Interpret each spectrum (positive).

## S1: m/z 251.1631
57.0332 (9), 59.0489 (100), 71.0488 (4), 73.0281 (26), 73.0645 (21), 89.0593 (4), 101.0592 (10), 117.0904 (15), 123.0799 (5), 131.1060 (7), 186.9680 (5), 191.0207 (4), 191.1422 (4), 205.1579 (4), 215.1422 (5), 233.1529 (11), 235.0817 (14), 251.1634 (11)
Composition C15H23O3+; not identified further. Estimated probability 1.00. Elutes at 412 s.
Peak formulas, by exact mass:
- 251.1634 C15H23O3+ (precursor)
- 233.1529 C15H21O2+ (loss of H2O)
- 215.1422 C15H19O+ (loss of 2 H2O)
- 131.1060 C7H15O2+ (loss of C8H8O)
- 123.0799 C8H11O+ (loss of C7H12O2)
- 117.0904 C6H13O2+ (loss of C9H10O)
- 101.0592 C5H9O2+ (loss of C10H14O)
- 73.0645 C4H9O+ (loss of C11H14O2)
- 73.0281 C3H5O2+ (loss of C12H18O)
- 59.0489 C3H7O+ (loss of C12H16O2)
- 57.0332 C3H5O+ (loss of C12H18O2)

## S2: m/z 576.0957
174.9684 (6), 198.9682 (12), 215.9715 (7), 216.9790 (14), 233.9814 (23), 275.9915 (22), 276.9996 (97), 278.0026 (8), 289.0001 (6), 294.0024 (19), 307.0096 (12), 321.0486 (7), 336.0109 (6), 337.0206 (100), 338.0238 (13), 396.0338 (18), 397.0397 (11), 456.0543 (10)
Not annotated. Elutes at 408 s.

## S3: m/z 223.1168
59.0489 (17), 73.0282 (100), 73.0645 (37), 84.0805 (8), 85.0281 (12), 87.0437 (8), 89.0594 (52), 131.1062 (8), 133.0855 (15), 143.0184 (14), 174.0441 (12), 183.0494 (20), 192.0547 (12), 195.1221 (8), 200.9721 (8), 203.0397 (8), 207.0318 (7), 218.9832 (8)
C9H19O6+; most likely C9H18O6 as [M+H]+. No structure assigned. Estimated probability 0.97. Elutes at 396 s.
Peak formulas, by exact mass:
- 195.1221 C8H19O5+ (loss of CO)
- 133.0855 C6H13O3+ (loss of C3H6O3)
- 131.1062 C7H15O2+ (loss of C2H4O4)
- 89.0594 C4H9O2+ (loss of C5H10O4)
- 87.0437 C4H7O2+ (loss of C5H12O4)
- 85.0281 C4H5O2+ (loss of C5H14O4)
- 73.0645 C4H9O+ (loss of C5H10O5)
- 73.0282 C3H5O2+ (loss of C6H14O4)
- 59.0489 C3H7O+ (loss of C6H12O5)
Candidates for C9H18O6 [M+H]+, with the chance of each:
- 2-[2-[2-(2-hydroxyethoxy)ethoxy]ethoxy]ethyl formate, O=COCCOCCOCCOCCO (0.10)
- not listed (0.90)

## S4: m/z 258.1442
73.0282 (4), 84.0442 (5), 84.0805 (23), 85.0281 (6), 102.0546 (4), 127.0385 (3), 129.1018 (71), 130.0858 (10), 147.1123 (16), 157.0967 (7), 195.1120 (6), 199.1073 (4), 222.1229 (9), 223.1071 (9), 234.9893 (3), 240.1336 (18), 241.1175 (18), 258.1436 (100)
Level 4: C11H19N3O4 | [M+H]+. Elutes at 401 s.
Peak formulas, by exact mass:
- 258.1436 C11H20N3O4+ (precursor)
- 241.1175 C11H17N2O4+ (loss of NH3)
- 240.1336 C11H18N3O3+ (loss of H2O)
- 223.1071 C11H15N2O3+ (loss of H2O + NH3)
- 222.1229 C11H16N3O2+ (loss of 2 H2O)
- 199.1073 C9H15N2O3+ (loss of C2H5NO)
- 195.1120 C10H15N2O2+ (loss of CH5NO2)
- 157.0967 C7H13N2O2+ (loss of C4H7NO2)
- 147.1123 C6H15N2O2+ (loss of C5H5NO2)
- 130.0858 C6H12NO2+ (loss of C5H8N2O2)
- 129.1018 C6H13N2O+ (loss of C5H7NO3)
- 127.0385 C6H7O3+ (loss of C5H13N3O)
- 102.0546 C4H8NO2+ (loss of C7H12N2O2)
- 85.0281 C4H5O2+ (loss of C7H15N3O2)
- 84.0805 C5H10N+ (loss of C6H10N2O4)
- 84.0442 C4H6NO+ (loss of C7H14N2O3)
- 73.0282 C3H5O2+ (loss of C8H15N3O2)

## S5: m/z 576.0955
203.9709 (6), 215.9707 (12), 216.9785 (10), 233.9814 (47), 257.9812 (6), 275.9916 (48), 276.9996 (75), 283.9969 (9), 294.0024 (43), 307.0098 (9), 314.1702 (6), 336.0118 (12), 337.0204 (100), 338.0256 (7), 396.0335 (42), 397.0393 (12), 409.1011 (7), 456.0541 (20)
No confident match or formula. Elutes at 410 s.

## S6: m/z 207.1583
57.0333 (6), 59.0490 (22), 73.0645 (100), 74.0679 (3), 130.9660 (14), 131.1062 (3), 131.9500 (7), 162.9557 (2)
C10H23O4+; most likely C10H22O4 as [M+H]+. No structure assigned. Class: Organooxygen compounds. Estimated probability 0.99. Elutes at 401 s.
Peak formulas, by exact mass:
- 73.0645 C4H9O+ (loss of C6H14O3)
- 59.0490 C3H7O+ (loss of C7H16O3)
- 57.0333 C3H5O+ (loss of C7H18O3)
Candidates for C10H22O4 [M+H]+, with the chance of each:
- COCC(C)OCC(C)OCC(C)O (0.37)
- 2-[2-(2-methoxypropoxy)propoxy]propan-1-ol, COC(C)COC(C)COC(C)CO (0.07)
- 1-[2-(2-methoxypropoxy)propoxy]propan-2-ol, COC(C)COC(C)COCC(C)O (0.05)
- not listed (0.51)

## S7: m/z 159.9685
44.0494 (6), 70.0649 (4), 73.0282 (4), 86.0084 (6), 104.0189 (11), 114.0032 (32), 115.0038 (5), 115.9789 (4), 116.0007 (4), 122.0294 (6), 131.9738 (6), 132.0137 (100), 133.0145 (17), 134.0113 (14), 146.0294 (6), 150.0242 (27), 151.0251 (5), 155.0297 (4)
No annotation. Elutes at 393 s.

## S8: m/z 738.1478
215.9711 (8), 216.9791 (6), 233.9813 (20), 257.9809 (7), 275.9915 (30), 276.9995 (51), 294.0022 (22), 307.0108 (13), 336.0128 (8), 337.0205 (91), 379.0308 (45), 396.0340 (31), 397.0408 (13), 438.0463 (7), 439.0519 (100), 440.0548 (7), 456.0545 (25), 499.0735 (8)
Unknown. Elutes at 409 s.

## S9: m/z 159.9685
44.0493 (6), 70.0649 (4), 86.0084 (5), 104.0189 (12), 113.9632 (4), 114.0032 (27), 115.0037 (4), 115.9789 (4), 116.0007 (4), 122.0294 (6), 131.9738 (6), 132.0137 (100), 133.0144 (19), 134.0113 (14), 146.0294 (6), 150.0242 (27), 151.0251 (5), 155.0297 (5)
No annotation. Elutes at 394 s.

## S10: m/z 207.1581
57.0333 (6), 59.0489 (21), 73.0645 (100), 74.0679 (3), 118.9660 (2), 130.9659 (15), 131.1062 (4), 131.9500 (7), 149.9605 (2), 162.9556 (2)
C10H23O4+; most likely C10H22O4 as [M+H]+. No structure assigned. Estimated probability 0.99. Elutes at 404 s.
Peak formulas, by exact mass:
- 73.0645 C4H9O+ (loss of C6H14O3)
- 59.0489 C3H7O+ (loss of C7H16O3)
- 57.0333 C3H5O+ (loss of C7H18O3)
Candidates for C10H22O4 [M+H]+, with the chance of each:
- COCC(C)OCC(C)OCC(C)O (0.37)
- 2-[2-(2-methoxypropoxy)propoxy]propan-1-ol, COC(C)COC(C)COC(C)CO (0.07)
- 1-[2-(2-methoxypropoxy)propoxy]propan-2-ol, COC(C)COC(C)COCC(C)O (0.05)
- not listed (0.51)

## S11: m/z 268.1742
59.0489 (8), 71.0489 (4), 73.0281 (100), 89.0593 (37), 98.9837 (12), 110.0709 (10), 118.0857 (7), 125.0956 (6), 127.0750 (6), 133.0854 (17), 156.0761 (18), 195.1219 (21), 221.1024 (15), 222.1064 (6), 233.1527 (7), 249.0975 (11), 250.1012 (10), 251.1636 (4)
C11H26NO6+; most likely C11H22O6 as [M+NH4]+. No structure assigned. Estimated probability 0.94. Elutes at 412 s.
Peak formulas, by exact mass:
- 195.1219 C8H19O5+ (loss of C3H7NO)
- 133.0854 C6H13O3+ (loss of C5H13NO3)
- 127.0750 C7H11O2+ (loss of C4H15NO4)
- 125.0956 C8H13O+ (loss of C3H13NO5)
- 89.0593 C4H9O2+ (loss of C7H17NO4)
- 73.0281 C3H5O2+ (loss of C8H21NO4)
- 71.0489 C4H7O+ (loss of C7H19NO5)
- 59.0489 C3H7O+

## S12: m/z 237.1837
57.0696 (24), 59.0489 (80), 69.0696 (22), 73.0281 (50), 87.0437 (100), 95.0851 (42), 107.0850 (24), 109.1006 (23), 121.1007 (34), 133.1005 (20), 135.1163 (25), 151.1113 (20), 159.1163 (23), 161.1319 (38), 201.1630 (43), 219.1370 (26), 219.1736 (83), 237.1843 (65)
C15H25O2+; most likely C15H24O2 as [M+H]+. No structure assigned. Estimated probability 0.98. Elutes at 411 s.
Peak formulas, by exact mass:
- 237.1843 C15H25O2+ (precursor)
- 219.1736 C15H23O+ (loss of H2O)
- 201.1630 C15H21+ (loss of 2 H2O)
- 161.1319 C12H17+ (loss of C3H8O2)
- 159.1163 C12H15+ (loss of C3H10O2)
- 151.1113 C10H15O+ (loss of C5H10O)
- 135.1163 C10H15+ (loss of C5H10O2)
- 133.1005 C10H13+ (loss of C5H12O2)
- 121.1007 C9H13+ (loss of C6H12O2)
- 109.1006 C8H13+ (loss of C7H12O2)
- 107.0850 C8H11+ (loss of C7H14O2)
- 95.0851 C7H11+ (loss of C8H14O2)
- 87.0437 C4H7O2+ (loss of C11H18)
- 73.0281 C3H5O2+ (loss of C12H20)
- 69.0696 C5H9+ (loss of C10H16O2)
- 59.0489 C3H7O+ (loss of C12H18O)
- 57.0696 C4H9+ (loss of C11H16O2)

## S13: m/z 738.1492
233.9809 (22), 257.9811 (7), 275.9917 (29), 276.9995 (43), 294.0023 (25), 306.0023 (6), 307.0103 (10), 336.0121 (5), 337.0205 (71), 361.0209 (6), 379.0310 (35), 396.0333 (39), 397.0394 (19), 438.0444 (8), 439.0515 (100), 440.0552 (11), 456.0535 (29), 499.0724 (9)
Unassigned. Elutes at 410 s.

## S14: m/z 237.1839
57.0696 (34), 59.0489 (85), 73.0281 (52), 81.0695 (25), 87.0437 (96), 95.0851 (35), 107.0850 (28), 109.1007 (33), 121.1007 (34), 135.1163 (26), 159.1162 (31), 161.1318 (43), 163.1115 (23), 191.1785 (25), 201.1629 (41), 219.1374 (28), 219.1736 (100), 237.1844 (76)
C15H25O2+; most likely C15H24O2 as [M+H]+. No structure assigned. Estimated probability 0.97. Elutes at 412 s.
Peak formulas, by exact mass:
- 237.1844 C15H25O2+ (precursor)
- 219.1736 C15H23O+ (loss of H2O)
- 201.1629 C15H21+ (loss of 2 H2O)
- 191.1785 C14H23+ (loss of CH2O2)
- 163.1115 C11H15O+ (loss of C4H10O)
- 161.1318 C12H17+ (loss of C3H8O2)
- 159.1162 C12H15+ (loss of C3H10O2)
- 135.1163 C10H15+ (loss of C5H10O2)
- 121.1007 C9H13+ (loss of C6H12O2)
- 109.1007 C8H13+ (loss of C7H12O2)
- 107.0850 C8H11+ (loss of C7H14O2)
- 95.0851 C7H11+ (loss of C8H14O2)
- 87.0437 C4H7O2+ (loss of C11H18)
- 81.0695 C6H9+ (loss of C9H16O2)
- 73.0281 C3H5O2+ (loss of C12H20)
- 59.0489 C3H7O+ (loss of C12H18O)
- 57.0696 C4H9+ (loss of C11H16O2)

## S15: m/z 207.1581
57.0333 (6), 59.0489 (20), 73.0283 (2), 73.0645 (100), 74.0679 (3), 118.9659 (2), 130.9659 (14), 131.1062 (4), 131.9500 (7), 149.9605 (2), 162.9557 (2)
C10H23O4+; most likely C10H22O4 as [M+H]+. No structure assigned. Class: Organooxygen compounds. Estimated probability 0.99. Elutes at 402 s.
Peak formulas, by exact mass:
- 73.0645 C4H9O+ (loss of C6H14O3)
- 59.0489 C3H7O+ (loss of C7H16O3)
- 57.0333 C3H5O+ (loss of C7H18O3)
Candidates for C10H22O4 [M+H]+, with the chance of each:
- COCC(C)OCC(C)OCC(C)O (0.37)
- 2-[2-(2-methoxypropoxy)propoxy]propan-1-ol, COC(C)COC(C)COC(C)CO (0.07)
- 1-[2-(2-methoxypropoxy)propoxy]propan-2-ol, COC(C)COC(C)COCC(C)O (0.05)
- not listed (0.51)

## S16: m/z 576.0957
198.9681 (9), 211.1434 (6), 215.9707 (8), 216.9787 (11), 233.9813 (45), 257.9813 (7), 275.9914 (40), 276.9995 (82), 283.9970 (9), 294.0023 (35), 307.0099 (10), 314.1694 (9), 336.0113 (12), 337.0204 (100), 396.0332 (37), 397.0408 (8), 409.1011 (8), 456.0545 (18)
Unknown. Elutes at 407 s.

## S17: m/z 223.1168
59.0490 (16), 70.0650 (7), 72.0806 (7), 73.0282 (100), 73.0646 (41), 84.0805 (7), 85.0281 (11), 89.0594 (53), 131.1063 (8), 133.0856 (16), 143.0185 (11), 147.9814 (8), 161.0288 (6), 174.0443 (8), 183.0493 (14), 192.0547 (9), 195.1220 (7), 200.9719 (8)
C9H19O6+; most likely C9H18O6 as [M+H]+. No structure assigned. Estimated probability 0.97. Elutes at 399 s.
Peak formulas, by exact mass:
- 195.1220 C8H19O5+ (loss of CO)
- 133.0856 C6H13O3+ (loss of C3H6O3)
- 131.1063 C7H15O2+ (loss of C2H4O4)
- 89.0594 C4H9O2+ (loss of C5H10O4)
- 85.0281 C4H5O2+ (loss of C5H14O4)
- 73.0646 C4H9O+ (loss of C5H10O5)
- 73.0282 C3H5O2+ (loss of C6H14O4)
- 59.0490 C3H7O+ (loss of C6H12O5)
Candidates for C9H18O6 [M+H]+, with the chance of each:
- 2-[2-[2-(2-hydroxyethoxy)ethoxy]ethoxy]ethyl formate, O=COCCOCCOCCOCCO (0.10)
- not listed (0.90)

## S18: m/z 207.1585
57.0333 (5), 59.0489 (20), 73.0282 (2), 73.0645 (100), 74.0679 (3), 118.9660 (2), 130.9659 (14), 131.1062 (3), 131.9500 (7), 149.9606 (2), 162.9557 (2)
C10H23O4+; most likely C10H22O4 as [M+H]+. No structure assigned. Class: Organooxygen compounds. Estimated probability 0.99. Elutes at 403 s.
Peak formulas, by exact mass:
- 73.0645 C4H9O+ (loss of C6H14O3)
- 59.0489 C3H7O+ (loss of C7H16O3)
- 57.0333 C3H5O+ (loss of C7H18O3)
Candidates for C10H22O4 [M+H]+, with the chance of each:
- COCC(C)OCC(C)OCC(C)O (0.37)
- 2-[2-(2-methoxypropoxy)propoxy]propan-1-ol, COC(C)COC(C)COC(C)CO (0.07)
- 1-[2-(2-methoxypropoxy)propoxy]propan-2-ol, COC(C)COC(C)COCC(C)O (0.05)
- not listed (0.51)

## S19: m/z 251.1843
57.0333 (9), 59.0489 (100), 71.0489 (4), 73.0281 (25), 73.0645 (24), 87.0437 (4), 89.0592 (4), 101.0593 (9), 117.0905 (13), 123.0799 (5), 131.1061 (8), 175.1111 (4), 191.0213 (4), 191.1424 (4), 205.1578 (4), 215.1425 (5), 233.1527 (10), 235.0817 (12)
C12H27O5+; most likely C12H26O5 as [M+H]+. No structure assigned. Class: Organooxygen compounds. Estimated probability 0.99. Elutes at 412 s.
Peak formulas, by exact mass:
- 131.1061 C7H15O2+ (loss of C5H12O3)
- 123.0799 C8H11O+ (loss of C4H16O4)
- 117.0905 C6H13O2+ (loss of C6H14O3)
- 101.0593 C5H9O2+ (loss of C7H18O3)
- 89.0592 C4H9O2+ (loss of C8H18O3)
- 73.0645 C4H9O+ (loss of C8H18O4)
- 73.0281 C3H5O2+ (loss of C9H22O3)
- 59.0489 C3H7O+ (loss of C9H20O4)
- 57.0333 C3H5O+ (loss of C9H22O4)

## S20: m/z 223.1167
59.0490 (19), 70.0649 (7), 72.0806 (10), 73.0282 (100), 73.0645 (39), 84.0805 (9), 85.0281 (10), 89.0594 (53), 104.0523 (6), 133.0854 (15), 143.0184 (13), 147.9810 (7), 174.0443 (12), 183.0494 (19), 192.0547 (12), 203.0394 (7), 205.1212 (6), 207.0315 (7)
C9H19O6+; most likely C9H18O6 as [M+H]+. No structure assigned. Estimated probability 0.97. Elutes at 398 s.
Peak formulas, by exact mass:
- 133.0854 C6H13O3+ (loss of C3H6O3)
- 89.0594 C4H9O2+ (loss of C5H10O4)
- 85.0281 C4H5O2+ (loss of C5H14O4)
- 73.0645 C4H9O+ (loss of C5H10O5)
- 73.0282 C3H5O2+ (loss of C6H14O4)
- 59.0490 C3H7O+ (loss of C6H12O5)
Candidates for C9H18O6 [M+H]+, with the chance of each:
- 2-[2-[2-(2-hydroxyethoxy)ethoxy]ethoxy]ethyl formate, O=COCCOCCOCCOCCO (0.10)
- not listed (0.90)

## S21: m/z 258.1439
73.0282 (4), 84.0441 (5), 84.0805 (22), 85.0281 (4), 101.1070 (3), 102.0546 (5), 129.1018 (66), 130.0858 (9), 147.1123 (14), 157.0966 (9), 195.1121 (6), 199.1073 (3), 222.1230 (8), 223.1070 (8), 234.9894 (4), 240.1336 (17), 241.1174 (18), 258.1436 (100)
Formula only (level 4): C11H19N3O4, [M+H]+. Elutes at 401 s.
Peak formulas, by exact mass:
- 258.1436 C11H20N3O4+ (precursor)
- 241.1174 C11H17N2O4+ (loss of NH3)
- 240.1336 C11H18N3O3+ (loss of H2O)
- 223.1070 C11H15N2O3+ (loss of H2O + NH3)
- 222.1230 C11H16N3O2+ (loss of 2 H2O)
- 199.1073 C9H15N2O3+ (loss of C2H5NO)
- 195.1121 C10H15N2O2+ (loss of CH5NO2)
- 157.0966 C7H13N2O2+ (loss of C4H7NO2)
- 147.1123 C6H15N2O2+ (loss of C5H5NO2)
- 130.0858 C6H12NO2+ (loss of C5H8N2O2)
- 129.1018 C6H13N2O+ (loss of C5H7NO3)
- 102.0546 C4H8NO2+ (loss of C7H12N2O2)
- 101.1070 C5H13N2+ (loss of C6H7NO4)
- 85.0281 C4H5O2+ (loss of C7H15N3O2)
- 84.0805 C5H10N+ (loss of C6H10N2O4)
- 84.0441 C4H6NO+ (loss of C7H14N2O3)
- 73.0282 C3H5O2+ (loss of C8H15N3O2)

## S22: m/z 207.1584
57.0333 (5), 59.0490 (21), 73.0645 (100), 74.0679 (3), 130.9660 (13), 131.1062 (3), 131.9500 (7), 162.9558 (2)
C10H23O4+; most likely C10H22O4 as [M+H]+. No structure assigned. Class: Organooxygen compounds. Estimated probability 0.99. Elutes at 401 s.
Peak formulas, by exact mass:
- 73.0645 C4H9O+ (loss of C6H14O3)
- 59.0490 C3H7O+ (loss of C7H16O3)
- 57.0333 C3H5O+ (loss of C7H18O3)
Candidates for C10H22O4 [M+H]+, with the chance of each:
- COCC(C)OCC(C)OCC(C)O (0.37)
- 2-[2-(2-methoxypropoxy)propoxy]propan-1-ol, COC(C)COC(C)COC(C)CO (0.07)
- 1-[2-(2-methoxypropoxy)propoxy]propan-2-ol, COC(C)COC(C)COCC(C)O (0.05)
- not listed (0.51)

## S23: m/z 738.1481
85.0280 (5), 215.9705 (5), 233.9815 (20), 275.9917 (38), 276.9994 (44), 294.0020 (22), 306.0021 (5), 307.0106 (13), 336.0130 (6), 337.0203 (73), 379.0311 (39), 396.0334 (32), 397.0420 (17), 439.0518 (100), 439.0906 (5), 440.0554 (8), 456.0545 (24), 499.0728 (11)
Unassigned. Elutes at 409 s.

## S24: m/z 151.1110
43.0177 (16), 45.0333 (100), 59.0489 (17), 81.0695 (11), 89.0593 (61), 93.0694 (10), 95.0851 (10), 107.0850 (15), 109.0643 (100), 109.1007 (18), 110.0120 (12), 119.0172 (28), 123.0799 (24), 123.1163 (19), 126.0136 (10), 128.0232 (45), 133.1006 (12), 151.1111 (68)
Composition C10H15O+; not identified further. Estimated probability 1.00. Elutes at 412 s.
Peak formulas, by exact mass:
- 151.1111 C10H15O+ (precursor)
- 133.1006 C10H13+ (loss of H2O)
- 123.1163 C9H15+ (loss of CO)
- 123.0799 C8H11O+ (loss of C2H4)
- 109.1007 C8H13+ (loss of C2H2O)
- 109.0643 C7H9O+ (loss of C3H6)
- 107.0850 C8H11+ (loss of C2H4O)
- 95.0851 C7H11+ (loss of C3H4O)
- 93.0694 C7H9+ (loss of C3H6O)
- 81.0695 C6H9+ (loss of C4H6O)
- 59.0489 C3H7O+ (loss of C7H8)
- 45.0333 C2H5O+ (loss of C8H10)
- 43.0177 C2H3O+ (loss of C8H12)

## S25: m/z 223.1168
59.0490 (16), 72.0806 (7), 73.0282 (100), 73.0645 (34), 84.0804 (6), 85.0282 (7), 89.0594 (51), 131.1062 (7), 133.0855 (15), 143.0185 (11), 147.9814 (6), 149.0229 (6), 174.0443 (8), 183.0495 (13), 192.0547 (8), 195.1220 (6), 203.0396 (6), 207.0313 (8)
C9H19O6+; most likely C9H18O6 as [M+H]+. No structure assigned. Estimated probability 0.97. Elutes at 400 s.
Peak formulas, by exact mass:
- 195.1220 C8H19O5+ (loss of CO)
- 133.0855 C6H13O3+ (loss of C3H6O3)
- 131.1062 C7H15O2+ (loss of C2H4O4)
- 89.0594 C4H9O2+ (loss of C5H10O4)
- 85.0282 C4H5O2+ (loss of C5H14O4)
- 73.0645 C4H9O+ (loss of C5H10O5)
- 73.0282 C3H5O2+ (loss of C6H14O4)
- 59.0490 C3H7O+ (loss of C6H12O5)
Candidates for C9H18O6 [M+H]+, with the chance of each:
- 2-[2-[2-(2-hydroxyethoxy)ethoxy]ethoxy]ethyl formate, O=COCCOCCOCCOCCO (0.10)
- not listed (0.90)

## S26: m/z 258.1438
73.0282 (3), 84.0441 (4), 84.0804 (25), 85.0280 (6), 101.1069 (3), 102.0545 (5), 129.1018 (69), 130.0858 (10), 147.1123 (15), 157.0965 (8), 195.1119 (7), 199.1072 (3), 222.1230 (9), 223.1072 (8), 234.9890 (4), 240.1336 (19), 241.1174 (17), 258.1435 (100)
Composition C11H20N3O4+; not identified further. Class: Carboxylic acids and derivatives. Estimated probability 1.00. Elutes at 404 s.
Peak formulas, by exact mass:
- 258.1435 C11H20N3O4+ (precursor)
- 241.1174 C11H17N2O4+ (loss of NH3)
- 240.1336 C11H18N3O3+ (loss of H2O)
- 223.1072 C11H15N2O3+ (loss of H2O + NH3)
- 222.1230 C11H16N3O2+ (loss of 2 H2O)
- 199.1072 C9H15N2O3+ (loss of C2H5NO)
- 195.1119 C10H15N2O2+ (loss of CH5NO2)
- 157.0965 C7H13N2O2+ (loss of C4H7NO2)
- 147.1123 C6H15N2O2+ (loss of C5H5NO2)
- 130.0858 C6H12NO2+ (loss of C5H8N2O2)
- 129.1018 C6H13N2O+ (loss of C5H7NO3)
- 102.0545 C4H8NO2+ (loss of C7H12N2O2)
- 101.1069 C5H13N2+ (loss of C6H7NO4)
- 85.0280 C4H5O2+ (loss of C7H15N3O2)
- 84.0804 C5H10N+ (loss of C6H10N2O4)
- 84.0441 C4H6NO+ (loss of C7H14N2O3)
- 73.0282 C3H5O2+ (loss of C8H15N3O2)

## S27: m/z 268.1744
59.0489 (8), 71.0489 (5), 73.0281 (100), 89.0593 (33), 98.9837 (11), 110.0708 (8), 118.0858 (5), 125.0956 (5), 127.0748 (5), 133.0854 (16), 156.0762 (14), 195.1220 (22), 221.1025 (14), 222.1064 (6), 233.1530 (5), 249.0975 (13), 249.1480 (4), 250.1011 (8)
C11H26NO6+; most likely C11H22O6 as [M+NH4]+. No structure assigned. Estimated probability 0.95. Elutes at 412 s.
Peak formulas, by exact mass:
- 195.1220 C8H19O5+ (loss of C3H7NO)
- 133.0854 C6H13O3+ (loss of C5H13NO3)
- 127.0748 C7H11O2+ (loss of C4H15NO4)
- 125.0956 C8H13O+ (loss of C3H13NO5)
- 89.0593 C4H9O2+ (loss of C7H17NO4)
- 73.0281 C3H5O2+ (loss of C8H21NO4)
- 71.0489 C4H7O+ (loss of C7H19NO5)
- 59.0489 C3H7O+

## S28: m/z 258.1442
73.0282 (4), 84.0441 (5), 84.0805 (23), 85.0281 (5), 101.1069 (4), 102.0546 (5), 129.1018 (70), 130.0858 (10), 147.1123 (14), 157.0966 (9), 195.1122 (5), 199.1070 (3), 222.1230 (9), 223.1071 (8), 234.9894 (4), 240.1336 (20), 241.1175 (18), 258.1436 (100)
Ion C11H20N3O4+; neutral C11H19N3O4, RDBE 4; structure open. Elutes at 403 s.
Peak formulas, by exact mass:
- 258.1436 C11H20N3O4+ (precursor)
- 241.1175 C11H17N2O4+ (loss of NH3)
- 240.1336 C11H18N3O3+ (loss of H2O)
- 223.1071 C11H15N2O3+ (loss of H2O + NH3)
- 222.1230 C11H16N3O2+ (loss of 2 H2O)
- 199.1070 C9H15N2O3+ (loss of C2H5NO)
- 195.1122 C10H15N2O2+ (loss of CH5NO2)
- 157.0966 C7H13N2O2+ (loss of C4H7NO2)
- 147.1123 C6H15N2O2+ (loss of C5H5NO2)
- 130.0858 C6H12NO2+ (loss of C5H8N2O2)
- 129.1018 C6H13N2O+ (loss of C5H7NO3)
- 102.0546 C4H8NO2+ (loss of C7H12N2O2)
- 101.1069 C5H13N2+ (loss of C6H7NO4)
- 85.0281 C4H5O2+ (loss of C7H15N3O2)
- 84.0805 C5H10N+ (loss of C6H10N2O4)
- 84.0441 C4H6NO+ (loss of C7H14N2O3)
- 73.0282 C3H5O2+ (loss of C8H15N3O2)

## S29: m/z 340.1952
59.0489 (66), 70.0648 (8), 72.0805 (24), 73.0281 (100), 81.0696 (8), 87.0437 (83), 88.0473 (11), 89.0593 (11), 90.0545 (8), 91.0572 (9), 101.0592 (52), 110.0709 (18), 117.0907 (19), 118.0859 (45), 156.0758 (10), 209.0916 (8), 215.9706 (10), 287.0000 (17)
Composition C14H30NO8+; not identified further. Estimated probability 0.97. Elutes at 413 s.
Peak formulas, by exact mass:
- 117.0907 C6H13O2+
- 101.0592 C5H9O2+
- 89.0593 C4H9O2+
- 87.0437 C4H7O2+
- 81.0696 C6H9+
- 73.0281 C3H5O2+
- 59.0489 C3H7O+

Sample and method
Source: Archangium primigenium
Mass spectrometer: Orbitrap Fusion
Method: Orbitrap Fusion
Study: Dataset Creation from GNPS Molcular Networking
Tags: Archangium
